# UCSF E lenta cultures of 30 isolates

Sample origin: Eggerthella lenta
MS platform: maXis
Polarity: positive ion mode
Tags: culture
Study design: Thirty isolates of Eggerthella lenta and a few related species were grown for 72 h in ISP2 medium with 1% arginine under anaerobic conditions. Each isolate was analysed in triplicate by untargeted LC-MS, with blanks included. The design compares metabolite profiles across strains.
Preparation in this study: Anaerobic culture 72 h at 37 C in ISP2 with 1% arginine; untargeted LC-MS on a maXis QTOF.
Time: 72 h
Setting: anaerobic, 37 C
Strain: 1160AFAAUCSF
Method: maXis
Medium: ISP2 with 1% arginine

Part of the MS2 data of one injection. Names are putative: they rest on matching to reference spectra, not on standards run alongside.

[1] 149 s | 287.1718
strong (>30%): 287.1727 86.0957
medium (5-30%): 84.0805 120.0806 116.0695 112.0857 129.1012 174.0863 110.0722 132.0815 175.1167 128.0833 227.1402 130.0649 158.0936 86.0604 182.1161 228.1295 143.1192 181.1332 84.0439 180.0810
Ion C12H23N4O4+, likely [M+H]+ of C12H22N4O4; structure open. Likely class: Carboxylic acids and derivatives.
Assigned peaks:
84.0439 C4H6NO+
84.0805 C5H10N+
86.0604 C4H8NO+
86.0957 C5H12N+
110.0722 C5H8N3+
120.0806 C8H10N+
130.0649 C9H8N+
132.0815 C9H10N+
158.0936 C6H12N3O2+
181.1332 C10H17N2O+
182.1161 C8H14N4O+•
227.1402 C11H19N2O3+ (CH4N2O lost)
287.1727 C12H23N4O4+ precursor

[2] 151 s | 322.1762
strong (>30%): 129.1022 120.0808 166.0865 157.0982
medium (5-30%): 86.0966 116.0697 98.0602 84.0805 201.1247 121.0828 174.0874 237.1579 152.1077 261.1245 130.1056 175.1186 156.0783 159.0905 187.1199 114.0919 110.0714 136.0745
Ion C16H24N3O4+, likely [M+H]+ of C16H23N3O4; structure open.
Assigned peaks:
84.0805 C5H10N+
86.0966 C5H12N+
98.0602 C5H8NO+
110.0714 C5H8N3+
114.0919 C6H12NO+
120.0808 C8H10N+
129.1022 C6H13N2O+
152.1077 C9H14NO+
157.0982 C7H13N2O2+
166.0865 C9H12NO2+
174.0874 C6H12N3O3+
201.1247 C9H17N2O3+
261.1245 C14H17N2O3+ (C2H7NO lost)

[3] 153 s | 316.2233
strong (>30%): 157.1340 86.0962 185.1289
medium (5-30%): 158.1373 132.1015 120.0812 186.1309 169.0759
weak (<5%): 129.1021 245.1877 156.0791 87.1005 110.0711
Ion C15H30N3O4+, likely [M+H]+ of C15H29N3O4; structure open.
Assigned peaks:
86.0962 C5H12N+
120.0812 C8H10N+
129.1021 C6H13N2O+
132.1015 C6H14NO2+
157.1340 C8H17N2O+
169.0759 C11H9N2+
185.1289 C9H17N2O2+
Structure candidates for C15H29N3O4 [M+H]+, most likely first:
Ala-Ile-Ile, CCC(C)C(NC(=O)C(NC(=O)C(C)N)C(C)CC)C(=O)O, p=8%
Ala-Ile-Leu, CCC(C)C(NC(=O)C(C)N)C(=O)NC(CC(C)C)C(=O)O, p=6%
Ala-Leu-Ile, CCC(C)C(NC(=O)C(CC(C)C)NC(=O)C(C)N)C(=O)O, p=5%
Ala-Leu-Leu, CC(C)CC(NC(=O)C(CC(C)C)NC(=O)C(C)N)C(=O)O, p=3%
something else, p=78%

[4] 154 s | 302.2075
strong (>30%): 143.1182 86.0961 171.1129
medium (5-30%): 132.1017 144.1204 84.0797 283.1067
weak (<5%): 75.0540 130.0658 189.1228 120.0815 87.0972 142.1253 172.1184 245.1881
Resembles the [M+H]+ spectrum of Gly-Ile (CCC(C)C(NC(=O)CN)C(=O)O, m/z 189.1234); the precursor differs by +C6H11NO. Likely C14H27N3O4, observed as [M+H]+. The link is tentative.
Assigned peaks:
86.0961 C5H12N+
120.0815 C8H10N+
132.1017 C6H14NO2+
143.1182 C7H15N2O+
171.1129 C8H15N2O2+
189.1228 C8H17N2O3+

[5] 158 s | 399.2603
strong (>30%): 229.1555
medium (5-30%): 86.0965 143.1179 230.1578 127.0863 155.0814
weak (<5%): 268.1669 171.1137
Level 3: related to the [M+H]+ ion of diprotin A, CCC(C)C(N)C(=O)N1CCCC1C(=O)NC(C(=O)O)C(C)CC, with +C2H3NO (+57.0215 Da). Formula C19H34N4O5, [M+H]+. The scaffold is a hypothesis.
Assigned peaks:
86.0965 C5H12N+
127.0863 C6H11N2O+
143.1179 C7H15N2O+
155.0814 C7H11N2O2+
229.1555 C11H21N2O3+
268.1669 C13H22N3O3+

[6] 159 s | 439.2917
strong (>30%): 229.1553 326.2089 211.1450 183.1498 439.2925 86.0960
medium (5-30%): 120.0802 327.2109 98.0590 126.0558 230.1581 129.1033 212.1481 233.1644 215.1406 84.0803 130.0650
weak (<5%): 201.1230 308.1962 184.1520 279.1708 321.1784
Ion C22H39N4O5+, likely [M+H]+ of C22H38N4O5; structure open. Likely class: Polypeptides.
Assigned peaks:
84.0803 C5H10N+
86.0960 C5H12N+
120.0802 C8H10N+
126.0558 C6H8NO2+
129.1033 C6H13N2O+
130.0650 C9H8N+
183.1498 C10H19N2O+
201.1230 C9H17N2O3+
211.1450 C11H19N2O2+
215.1406 C10H19N2O3+
229.1553 C11H21N2O3+
233.1644 C14H21N2O+
308.1962 C16H26N3O3+
326.2089 C16H28N3O4+
439.2925 C22H39N4O5+ precursor
Structure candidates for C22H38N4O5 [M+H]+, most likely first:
CC(C)CC(N)C(=O)N1CCCC1C(=O)N1CCCC1C(=O)NC(CC(C)C)C(=O)O, p=9%
CCC(C)C(N)C(=O)N1CCCC1C(=O)N1CCCC1C(=O)NC(CC(C)C)C(=O)O (in silico), p=7%
CCC(C)C(NC(=O)C1CCCN1C(=O)C1CCCN1C(=O)C(N)CC(C)C)C(=O)O (in silico), p=4%
CCC(C)C(N)C(=O)N1CCCC1C(=O)N1CCCC1C(=O)NC(C(=O)O)C(C)CC (in silico), p=4%
something else, p=76%

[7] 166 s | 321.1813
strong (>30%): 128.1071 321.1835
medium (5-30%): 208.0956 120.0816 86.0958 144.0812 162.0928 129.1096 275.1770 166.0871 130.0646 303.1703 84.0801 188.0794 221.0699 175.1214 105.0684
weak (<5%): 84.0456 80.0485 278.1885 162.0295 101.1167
Ion C17H25N2O4+, likely [M+H]+ of C17H24N2O4; structure open.
Assigned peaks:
84.0801 C5H10N+
86.0958 C5H12N+
120.0816 C8H10N+
128.1071 C7H14NO+
130.0646 C9H8N+
144.0812 C10H10N+
166.0871 C9H12NO2+
275.1770 C16H23N2O2+ (CH2O2 lost)
303.1703 C17H23N2O3+ (H2O lost)
321.1835 C17H25N2O4+ precursor
Structure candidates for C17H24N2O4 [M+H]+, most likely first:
CC(=O)NC(CC(C)C)C(=O)NC(Cc1ccccc1)C(=O)O, p=14%
something else, p=86%

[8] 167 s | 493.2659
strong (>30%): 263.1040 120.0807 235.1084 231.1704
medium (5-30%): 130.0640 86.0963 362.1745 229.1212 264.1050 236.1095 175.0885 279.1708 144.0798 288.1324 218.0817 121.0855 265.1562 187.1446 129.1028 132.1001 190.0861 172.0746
Ion C24H37N4O7+, likely [M+H]+ of C24H36N4O7; structure open. Likely class: Polypeptides.
Assigned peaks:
86.0963 C5H12N+
120.0807 C8H10N+
129.1028 C6H13N2O+
187.1446 C9H19N2O2+
190.0861 C11H12NO2+
218.0817 C12H12NO3+
229.1212 C13H15N3O+•
231.1704 C11H23N2O3+
235.1084 C12H15N2O3+
263.1040 C13H15N2O4+
265.1562 C14H21N2O3+
279.1708 C15H23N2O3+
362.1745 C23H24NO3+

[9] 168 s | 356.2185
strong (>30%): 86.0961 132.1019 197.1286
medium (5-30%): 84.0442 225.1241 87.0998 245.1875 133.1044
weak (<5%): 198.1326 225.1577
Composition C17H30N3O5+; not identified further.
Assigned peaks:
84.0442 C4H6NO+
86.0961 C5H12N+
132.1019 C6H14NO2+
197.1286 C10H17N2O2+
225.1241 C11H17N2O3+
245.1875 C12H25N2O3+

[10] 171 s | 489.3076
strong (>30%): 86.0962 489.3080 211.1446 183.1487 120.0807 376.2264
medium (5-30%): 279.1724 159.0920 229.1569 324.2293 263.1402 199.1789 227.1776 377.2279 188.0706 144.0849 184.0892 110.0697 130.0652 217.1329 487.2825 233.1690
Ion C26H41N4O5+, likely [M+H]+ of C26H40N4O5; structure open.
Assigned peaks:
86.0962 C5H12N+
120.0807 C8H10N+
130.0652 C9H8N+
159.0920 C10H11N2+
183.1487 C10H19N2O+
188.0706 C11H10NO2+
211.1446 C11H19N2O2+
217.1329 C13H17N2O+
229.1569 C14H19N3+•
263.1402 C14H19N2O3+
279.1724 C15H23N2O3+
324.2293 C17H30N3O3+
489.3080 C26H41N4O5+ precursor

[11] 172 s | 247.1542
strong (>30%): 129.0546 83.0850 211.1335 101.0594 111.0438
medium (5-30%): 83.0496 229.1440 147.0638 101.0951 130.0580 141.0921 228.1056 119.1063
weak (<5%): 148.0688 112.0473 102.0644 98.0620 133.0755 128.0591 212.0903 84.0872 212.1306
Ion C12H23O5+, likely [M+H]+ of C12H22O5; structure open.
Assigned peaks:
83.0496 C5H7O+
83.0850 C6H11+
101.0594 C5H9O2+
111.0438 C6H7O2+
119.1063 C6H15O2+
129.0546 C6H9O3+
141.0921 C8H13O2+
211.1335 C12H19O3+ (2 H2O lost)
229.1440 C12H21O4+ (H2O lost)
Structure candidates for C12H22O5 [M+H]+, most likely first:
6-(6-hydroxyhexoxy)-6-oxohexanoic acid, O=C(O)CCCCC(=O)OCCCCCCO (in silico), p=6%
6-(3-hydroxyhexoxy)-6-oxohexanoic acid, CCCC(O)CCOC(=O)CCCCC(=O)O, p=6%
6-(4-hydroxyhexoxy)-6-oxohexanoic acid, CCC(O)CCCOC(=O)CCCCC(=O)O, p=4%
6-(2-hydroxyhexoxy)-6-oxohexanoic acid, CCCCC(O)COC(=O)CCCCC(=O)O, p=4%
something else, p=80%

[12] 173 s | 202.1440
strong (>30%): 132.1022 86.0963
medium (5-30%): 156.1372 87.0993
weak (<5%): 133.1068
Ion C10H20NO3+, likely [M+H]+ of C10H19NO3; structure open. Likely class: Carboxylic acids and derivatives.
Assigned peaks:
86.0963 C5H12N+
132.1022 C6H14NO2+ (C4H6O lost)

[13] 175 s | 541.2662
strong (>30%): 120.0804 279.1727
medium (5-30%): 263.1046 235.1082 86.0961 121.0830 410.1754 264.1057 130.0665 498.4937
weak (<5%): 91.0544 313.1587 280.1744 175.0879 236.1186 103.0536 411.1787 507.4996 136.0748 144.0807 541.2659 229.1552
Ion C28H37N4O7+, likely [M+H]+ of C28H36N4O7; structure open.
Assigned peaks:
86.0961 C5H12N+
91.0544 C7H7+
120.0804 C8H10N+
175.0879 C10H11N2O+
235.1082 C12H15N2O3+
263.1046 C13H15N2O4+
279.1727 C18H21N3+•
313.1587 C23H21O+
410.1754 C27H24NO3+
541.2659 C28H37N4O7+ precursor

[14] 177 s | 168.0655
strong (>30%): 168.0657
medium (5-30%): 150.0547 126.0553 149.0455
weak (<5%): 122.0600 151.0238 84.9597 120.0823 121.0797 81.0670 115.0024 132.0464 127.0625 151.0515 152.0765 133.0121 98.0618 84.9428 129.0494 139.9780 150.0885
Ion C8H10NO3+, likely [M+H]+ of C8H9NO3; structure open.
Assigned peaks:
122.0600 C7H8NO+ (CH2O2 lost)
126.0553 C6H8NO2+ (C2H2O lost)
150.0547 C8H8NO2+ (H2O lost)
168.0657 C8H10NO3+ precursor

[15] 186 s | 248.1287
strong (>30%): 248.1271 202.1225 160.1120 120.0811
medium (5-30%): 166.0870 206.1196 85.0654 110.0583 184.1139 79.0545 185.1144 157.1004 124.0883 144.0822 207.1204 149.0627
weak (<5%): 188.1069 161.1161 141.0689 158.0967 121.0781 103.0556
Ion C14H18NO3+, likely [M+H]+ of C14H17NO3; structure open.
Assigned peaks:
79.0545 C6H7+
85.0654 C5H9O+
120.0811 C8H10N+
158.0967 C11H12N+ (C3H6O3 lost)
160.1120 C11H14N+ (C3H4O3 lost)
166.0870 C9H12NO2+ (C5H6O lost)
188.1069 C12H14NO+ (C2H4O2 lost)
202.1225 C13H16NO+ (CH2O2 lost)
248.1271 C14H18NO3+ precursor
Structure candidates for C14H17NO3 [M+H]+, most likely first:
2-(3-methylbut-2-enoylamino)-3-phenylpropanoic acid, CC(C)=CC(=O)NC(Cc1ccccc1)C(=O)O, p=13%
2-(4-oxopent-2-en-2-ylamino)-3-phenylpropanoic acid, CC(=O)C=C(C)NC(Cc1ccccc1)C(=O)O, p=10%
something else, p=77%

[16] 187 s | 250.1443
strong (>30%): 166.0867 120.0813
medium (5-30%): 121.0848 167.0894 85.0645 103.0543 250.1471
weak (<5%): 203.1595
Composition C14H20NO3+; not identified further.
Assigned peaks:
85.0645 C5H9O+
103.0543 C8H7+
120.0813 C8H10N+
166.0867 C9H12NO2+ (C5H8O lost)
250.1471 C14H20NO3+ precursor

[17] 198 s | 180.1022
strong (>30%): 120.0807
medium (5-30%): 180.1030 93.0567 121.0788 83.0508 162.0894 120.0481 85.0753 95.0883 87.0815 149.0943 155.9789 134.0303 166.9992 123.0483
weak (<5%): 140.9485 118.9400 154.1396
Ion C10H14NO2+, likely [M+H]+ of C10H13NO2; structure open.
Assigned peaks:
87.0815 C5H11O+ (C5H3NO lost)
93.0567 C6H7N+•
120.0807 C8H10N+ (C2H4O2 lost)
180.1030 C10H14NO2+ precursor

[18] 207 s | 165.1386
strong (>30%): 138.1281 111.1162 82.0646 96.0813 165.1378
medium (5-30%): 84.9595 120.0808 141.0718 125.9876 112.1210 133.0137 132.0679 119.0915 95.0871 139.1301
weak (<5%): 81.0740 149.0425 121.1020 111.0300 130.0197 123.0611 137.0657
Ion C10H17N2+, likely [M+H]+ of C10H16N2; structure open.
Assigned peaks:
82.0646 C5H8N+ (C5H9N lost)
96.0813 C6H10N+ (C4H7N lost)
111.1162 C8H15+ (C2H2N2 lost)
120.0808 C8H10N+ (C2H7N lost)
121.1020 C9H13+ (CH4N2 lost)
138.1281 C9H16N+ (HCN lost)
165.1378 C10H17N2+ precursor
Structure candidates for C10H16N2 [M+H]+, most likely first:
2,5-diisocyano-2,5-dimethylhexane, [C-]#[N+]C(C)(C)CCC(C)(C)[N+]#[C-], p=30%
1,8-diisocyanooctane, [C-]#[N+]CCCCCCCC[N+]#[C-], p=15%
2,2,5,5-tetramethylhexanedinitrile, CC(C)(C#N)CCC(C)(C)C#N, p=11%
2,5-diisocyano-2,4-dimethylhexane, [C-]#[N+]C(C)C(C)CC(C)(C)[N+]#[C-], p=5%
something else, p=39%

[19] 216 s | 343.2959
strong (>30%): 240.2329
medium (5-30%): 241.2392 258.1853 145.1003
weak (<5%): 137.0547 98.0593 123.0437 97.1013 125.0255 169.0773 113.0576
Composition C19H39N2O3+; not identified further.
Assigned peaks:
240.2329 C15H30NO+

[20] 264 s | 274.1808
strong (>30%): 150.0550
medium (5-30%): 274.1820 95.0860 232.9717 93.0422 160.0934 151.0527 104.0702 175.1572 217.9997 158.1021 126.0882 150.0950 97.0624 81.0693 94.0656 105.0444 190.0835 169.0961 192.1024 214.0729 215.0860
Ion C17H24NO2+, likely [M+H]+ of C17H23NO2; structure open.
Assigned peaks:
81.0693 C6H9+
94.0656 C6H8N+
95.0860 C7H11+
104.0702 C4H10NO2+
150.0550 C8H8NO2+
192.1024 C11H14NO2+ (C6H10 lost)
274.1820 C17H24NO2+ precursor
Structure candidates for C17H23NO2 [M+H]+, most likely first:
Linalyl anthranilate, C=CC(C)(CCC=C(C)C)OC(=O)c1ccccc1N, p=10%
7-Hydroxylbenzastatin J, CC(C)=CCCC(C)=CCc1cc(C(=O)O)ccc1N, p=9%
3-[[(2E)-3,7-dimethylocta-2,6-dienyl]amino]benzoic acid, CC(C)=CCCC(C)=CCNc1cccc(C(=O)O)c1, p=5%
4-[[(2E)-3,7-dimethylocta-2,6-dienyl]amino]benzoic acid, CC(C)=CCCC(C)=CCNc1ccc(C(=O)O)cc1, p=4%
something else, p=72%

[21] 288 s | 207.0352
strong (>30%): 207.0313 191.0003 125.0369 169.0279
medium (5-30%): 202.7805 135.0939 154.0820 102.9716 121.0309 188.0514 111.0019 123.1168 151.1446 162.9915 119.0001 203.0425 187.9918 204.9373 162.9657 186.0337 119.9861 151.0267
Unassigned.

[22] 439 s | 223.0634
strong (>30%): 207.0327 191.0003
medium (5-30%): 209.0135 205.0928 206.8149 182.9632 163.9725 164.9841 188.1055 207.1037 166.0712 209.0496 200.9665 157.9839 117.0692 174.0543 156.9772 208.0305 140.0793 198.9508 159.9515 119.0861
Not annotated.

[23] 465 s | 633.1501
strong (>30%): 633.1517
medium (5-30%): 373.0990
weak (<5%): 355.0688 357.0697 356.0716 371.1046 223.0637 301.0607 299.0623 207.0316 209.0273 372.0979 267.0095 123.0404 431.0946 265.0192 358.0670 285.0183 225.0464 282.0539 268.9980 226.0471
Unassigned.

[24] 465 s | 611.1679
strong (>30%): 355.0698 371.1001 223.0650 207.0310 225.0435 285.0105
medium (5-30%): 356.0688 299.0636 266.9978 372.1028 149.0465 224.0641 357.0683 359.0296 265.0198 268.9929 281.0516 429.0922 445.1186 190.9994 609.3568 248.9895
Not annotated.

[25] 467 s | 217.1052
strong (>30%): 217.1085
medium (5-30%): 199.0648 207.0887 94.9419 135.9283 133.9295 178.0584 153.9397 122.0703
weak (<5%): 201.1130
No annotation.

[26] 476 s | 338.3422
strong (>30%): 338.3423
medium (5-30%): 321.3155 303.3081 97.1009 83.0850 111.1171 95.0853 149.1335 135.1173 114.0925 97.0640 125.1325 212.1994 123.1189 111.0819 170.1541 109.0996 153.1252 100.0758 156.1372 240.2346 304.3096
Ion C22H44NO+, likely [M+H]+ of C22H43NO; structure open. Likely class: Fatty Acyls.
Assigned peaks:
83.0850 C6H11+
95.0853 C7H11+
97.0640 C6H9O+
97.1009 C7H13+
100.0758 C5H10NO+
111.1171 C8H15+
114.0925 C6H12NO+
125.1325 C9H17+
135.1173 C10H15+
149.1335 C11H17+
170.1541 C10H20NO+
321.3155 C22H41O+ (NH3 lost)
338.3423 C22H44NO+ precursor

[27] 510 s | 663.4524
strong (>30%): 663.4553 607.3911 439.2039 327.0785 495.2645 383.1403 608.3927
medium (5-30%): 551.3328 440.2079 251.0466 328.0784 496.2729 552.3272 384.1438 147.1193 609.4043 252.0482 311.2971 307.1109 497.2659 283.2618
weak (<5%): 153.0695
Formula C42H63O4P, ion [M+H]+. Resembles Tris(2,4-di-tert-butylphenyl)phosphate (CC(C)(C)c1ccc(OP(=O)(Oc2ccc(C(C)(C)C)cc2C(C)(C)C)Oc2ccc(C(C)(C)C)cc2C(C)(C)C)c(C(C)(C)C)c1) but not peak for peak; possibly an isomer.
Assigned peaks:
327.0785 C18H16O4P+
383.1403 C22H24O4P+
439.2039 C26H32O4P+
495.2645 C30H40O4P+
496.2729 C30H41O4P+•
551.3328 C34H48O4P+
607.3911 C38H56O4P+ (C4H8 lost)
663.4553 C42H64O4P+ precursor
